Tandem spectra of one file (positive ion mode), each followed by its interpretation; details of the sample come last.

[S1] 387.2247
60.0448 | 6 C2H6NO+; 70.0654 | 16 C4H8N+; 84.0446 | 4; 84.0810 | 4; 86.0965 | 35 C5H12N+; 87.0553 | 9 C3H7N2O+; 102.0550 | 3; 110.0714 | 3; 116.0706 | 90 C5H10NO2+; 129.1024 | 6 C6H13N2O+; 173.1285 | 100 C8H17N2O2+; 187.1078 | 55 C8H15N2O3+; 201.1233 | 66 C9H17N2O3+; 272.1602 | 15 C12H22N3O4+
Which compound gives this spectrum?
Ion C17H31N4O6+, likely [M+H]+ of C17H30N4O6; structure open. (p = 1.00). tR 120 s.
Ranked candidates for C17H30N4O6 [M+H]+: CC(C)CC(NC(=O)C(N)CO)C(=O)NC(C)C(=O)N1CCCC1C(=O)O (in silico) (0.07) | CCC(C)C(NC(=O)C(N)CO)C(=O)NC(C)C(=O)N1CCCC1C(=O)O (in silico) (0.05) | not listed (0.88)

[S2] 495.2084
84.0445 | 26 C4H6NO+; 102.0549 | 69 C4H8NO2+; 120.0807 | 46 C8H10N+; 155.0815 | 32 C7H11N2O2+; 166.0863 | 71 C9H12NO2+; 173.0920 | 100 C7H13N2O3+; 186.0913 | 4; 201.0868 | 91 C8H13N2O4+; 231.1131 | 44 C13H15N2O2+; 241.0813 | 5 C10H13N2O5+; 277.1179 | 91 C14H17N2O4+; 278.1212 | 7; 295.1281 | 10 C14H19N2O5+; 330.1292 | 12 C13H20N3O7+
What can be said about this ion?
Ion C22H31N4O9+, likely [M+H]+ of C22H30N4O9; structure open. Likely class: Polypeptides. (p = 1.00). tR 125 s.
Ranked candidates for C22H30N4O9 [M+H]+: CC(N)C(=O)NC(CCC(=O)O)C(=O)NC(CCC(=O)O)C(=O)NC(Cc1ccccc1)C(=O)O (in silico) (0.10) | not listed (0.90)

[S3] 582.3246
86.0965 | 31 C5H12N+; 110.0713 | 100 C5H8N3+; 156.0770 | 11 C6H10N3O2+; 157.1337 | 29 C8H17N2O+; 185.1284 | 8 C9H17N2O2+; 221.1031 | 18 C10H13N4O2+; 223.1555 | 10 C11H19N4O+; 249.0983 | 20 C11H13N4O3+; 251.1500 | 8; 267.1089 | 17 C11H15N4O4+; 269.1605 | 36; 380.1930 | 8 C17H26N5O5+; 451.2301 | 8 C20H31N6O6+; 582.3249 | 12 C26H44N7O8+ precursor
Annotation?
Ion C26H44N7O8+, likely [M+H]+ of C26H43N7O8; structure open. Likely class: Polypeptides. (p = 0.99). tR 127 s.

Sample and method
Sample origin: Mus musculus
MS platform: Q Exactive
Extract: methanol-water (4:1)
Material: serum
Method: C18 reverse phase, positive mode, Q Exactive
Treatment: control (no sleep deprivation)
Strain: C57BL/6N
Health: healthy
Project: ONR Primary - plasma
Accession: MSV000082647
